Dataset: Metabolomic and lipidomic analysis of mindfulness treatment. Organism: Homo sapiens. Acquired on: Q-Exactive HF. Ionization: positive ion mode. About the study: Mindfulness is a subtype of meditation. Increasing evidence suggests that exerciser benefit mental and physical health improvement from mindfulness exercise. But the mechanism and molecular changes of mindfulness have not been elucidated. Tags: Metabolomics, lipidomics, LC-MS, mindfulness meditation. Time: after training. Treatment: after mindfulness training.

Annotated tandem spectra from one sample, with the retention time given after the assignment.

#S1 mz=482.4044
89.0601	100
133.0856	45
283.1751	45	C12H27O7+
465.3754	31
71.0862	8	C5H11+
57.0706	7	C4H9+
85.1015	7	C6H13+
177.1122	7
Assignment: Ion C25H56NO7+, likely [M+NH4]+ of C25H52O7; structure open. Class: Organooxygen compounds. (p = 0.91). Retention time: 1136 s.
Ranked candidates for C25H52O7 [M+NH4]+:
- CCCCCCCCCCCCCOCCOCCOCCOCCOCCOCCO, p=0.28
- CCCCCCCCCCCC(C)OCCOCCOCCOCCOCCOCCO (in silico), p=0.06
- other, p=0.66

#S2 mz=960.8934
661.6125	100	C43H81O4+
577.5156	71
687.6201	64
95.0858	64	C7H11+
81.0703	48	C6H9+
689.6415	37
69.0703	34	C5H9+
121.1013	31	C9H13+
83.0859	31	C6H11+
97.1016	30	C7H13+
109.1012	29	C8H13+
67.0547	24	C5H7+
575.5076	21
603.5343	14	C39H71O4+
71.0860	13	C5H11+
605.5445	13
123.1165	13	C9H15+
659.5945	12
135.1164	11	C10H15+
85.1016	11	C6H13+
93.0701	11	C7H9+
111.1170	10	C8H15+
Assignment: triacylglycerol; TG 58:2; C61H114O6; [M+NH4]+. Retention time: 1035 s.

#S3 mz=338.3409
338.3407	100	precursor
97.1014	28	C7H13+
69.0704	27	C5H9+
83.0860	21	C6H11+
321.3143	17	C22H41O+ (NH3 lost)
95.0858	9	C7H11+
303.3036	9	C22H39+ (H2O + NH3 lost)
135.1165	8	C10H15+
57.0705	8	C4H9+
81.0703	7	C6H9+
111.1170	7	C8H15+
67.0548	7	C5H7+
55.0548	6	C4H7+
93.0698	6	C7H9+
100.0758	6	C5H10NO+
111.0807	5	C7H11O+
71.0860	5	C5H11+
320.8019	4
162.8559	4
163.1480	4	C12H19+
173.9812	4
192.8258	4
Assignment: Ion formula C22H44NO+; adduct and structure open. (p = 1.00). Retention time: 1030 s.

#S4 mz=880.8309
579.5330	100	C37H71O4+
607.5641	55	C39H75O4+
95.0858	28	C7H11+
71.0860	22	C5H11+
81.0703	18	C6H9+
85.1015	17	C6H13+
109.1013	14	C8H13+
83.0859	12	C6H11+
67.0548	11	C5H7+
97.1014	10	C7H13+
69.0704	7	C5H9+
123.1167	7	C9H15+
551.5030	6	C35H67O4+
111.1169	3
137.1322	3
239.2358	3
267.2665	3
Assignment: [M+NH4]+ of TG 52:0, C55H106O6 (rule-based lipid annotation). Retention time: 1027 s.

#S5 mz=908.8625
635.5948	100
95.0858	77	C7H11+
663.6278	74	C43H83O4+
523.4706	67	C33H63O4+
81.0702	54	C6H9+
649.6075	47
71.0860	45	C5H11+
109.1012	45	C8H13+
97.1014	34	C7H13+
85.1016	33	C6H13+
67.0548	32	C5H7+
83.0860	30	C6H11+
69.0703	23	C5H9+
123.1166	21	C9H15+
607.5601	20
551.4993	19
111.1168	17	C8H15+
509.4507	16
621.5756	9
137.1317	8	C10H17+
537.4897	8	C34H65O4+
495.4391	8	C31H59O4+
Assignment: triacylglycerol; TG 54:0; C57H110O6; [M+NH4]+. Retention time: 1037 s.

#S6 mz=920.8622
95.0858	100	C7H11+
649.6133	90	C42H81O4+
81.0703	88	C6H9+
67.0547	55	C5H7+
647.5992	53	C42H79O4+
71.0860	50	C5H11+
109.1012	50	C8H13+
69.0703	49	C5H9+
575.5040	46
83.0858	45	C6H11+
85.1017	40	C6H13+
121.1008	38	C9H13+
97.1014	34	C7H13+
621.5793	33
535.4692	31
123.1166	28	C9H15+
93.0702	28	C7H9+
661.6089	28
675.6252	27
79.0547	21	C6H7+
549.4848	20
135.1167	19	C10H15+
Assignment: [M+NH4]+ of TG 55:1, C58H110O6 (rule-based lipid annotation). Retention time: 1030 s.

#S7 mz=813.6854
184.0730	100	C5H15NO4P+
86.0970	16	C5H12N+
813.6807	13	precursor
124.9999	11	C2H6O4P+
438.4609	3
449.8816	3
66.0405	3
138.1814	3
128.9252	2
Assignment: Level 3: SM 42:2;O2 | C47H93N2O6P | [M+H]+. Sum composition; the individual chains are not resolved. Retention time: 1074 s.

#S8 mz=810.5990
184.0726	100	C5H15NO4P+
537.4855	18
86.0971	17	C5H12N+
810.5987	11	precursor
551.5019	10	C35H67O4+
57.0707	6	C4H9+
95.0860	5	C7H11+
125.0002	5	C2H6O4P+
71.0861	5	C5H11+
565.5148	4
85.1018	4	C6H13+
60.0818	4	C3H10N+
69.0705	4
81.0706	4
461.7073	3
621.0237	3
646.6290	3
760.6964	3
746.3696	3
129.1166	3
175.8188	3
Assignment: phosphatidylcholine; PC 38:4; C46H84NO8P; [M+H]+. Only the total of carbons and double bonds is known. Retention time: 1064 s.

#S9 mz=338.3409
338.3407	100	precursor
321.3145	27	C22H41O+ (NH3 lost)
97.1015	25	C7H13+
69.0706	20	C5H9+
83.0861	19	C6H11+
81.0703	11	C6H9+
135.1164	10	C10H15+
303.3053	8	C22H39+ (H2O + NH3 lost)
57.0705	8	C4H9+
109.1013	7	C8H13+
121.1012	7	C9H13+
111.0806	7	C7H11O+
67.0549	7	C5H7+
55.0551	7	C4H7+
111.1170	6	C8H15+
210.9113	6
114.0910	6	C6H12NO+
79.0550	6	C6H7+
57.9742	5
114.9582	5
123.8623	5
Assignment: [M+H]+ of FA 22:1 amide, C22H43NO. (p = 0.93). Retention time: 1212 s.

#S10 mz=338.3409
338.3410	100	precursor
83.0860	24	C6H11+
321.3141	23	C22H41O+ (NH3 lost)
97.1015	19	C7H13+
69.0706	19	C5H9+
57.0705	14	C4H9+
135.1164	9	C10H15+
95.0858	8	C7H11+
100.0759	7	C5H10NO+
55.0549	6	C4H7+
81.0701	6	C6H9+
114.0914	5	C6H12NO+
303.3036	5	C22H39+ (H2O + NH3 lost)
121.1018	5	C9H13+
67.0544	5
93.0705	5	C7H9+
111.0800	5
71.0861	5	C5H11+
111.1172	5	C8H15+
109.1015	4	C8H13+
128.1066	4
124.0005	4
Assignment: Lipid FA 22:1 amide (C22H43NO, [M+H]+), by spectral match. Class: fatty acid amide. Retention time: 1082 s.

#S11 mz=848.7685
575.5022	100	C37H67O4+
549.4865	55	C35H65O4+
95.0858	45	C7H11+
551.5012	44
81.0702	39	C6H9+
577.5174	38	C37H69O4+
109.1013	24	C8H13+
67.0548	22	C5H7+
83.0859	21	C6H11+
71.0859	19	C5H11+
69.0703	19	C5H9+
97.1012	15	C7H13+
85.1015	14	C6H13+
121.1011	12	C9H13+
603.5264	11
123.1169	10	C9H15+
93.0701	10	C7H9+
111.1170	8	C8H15+
79.0547	8	C6H7+
135.1165	4	C10H15+
239.2368	4	C16H31O+
107.0857	4	C8H11+
Assignment: Level 3: TG 50:2 | C53H98O6 | [M+NH4]+. Only the total of carbons and double bonds is known. Retention time: 1032 s.

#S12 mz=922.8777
649.6125	100	C42H81O4+
95.0858	60	C7H11+
663.6282	59	C43H83O4+
81.0703	59	C6H9+
677.6436	51	C44H85O4+
71.0860	49	C5H11+
109.1012	49	C8H13+
537.4861	45	C34H65O4+
67.0548	40	C5H7+
523.4697	40
85.1013	34	C6H13+
83.0859	31	C6H11+
69.0704	29	C5H9+
97.1012	26	C7H13+
123.1166	21	C9H15+
206.8584	18
551.4993	16
625.5156	15
509.4535	15
79.0545	15	C6H7+
577.5145	15
635.5928	13
Assignment: triacylglycerol; TG 55:0; C58H112O6; [M+NH4]+. Retention time: 1045 s.

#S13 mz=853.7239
853.7260	100	precursor
95.0859	11	C7H11+
81.0703	8	C6H9+
69.0703	7	C5H9+
598.7451	6
136.9356	6
317.3499	5
83.0856	5	C6H11+
Assignment: Ion formula probably C53H98NaO6+. Retention time: 1112 s.

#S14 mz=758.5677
184.0729	100	C5H15NO4P+
86.0969	16	C5H12N+
758.5682	12	precursor
124.9996	11	C2H6O4P+
208.8741	4
Assignment: Level 3: PC 34:2 | C42H80NO8P | [M+H]+. Retention time: 1025 s.
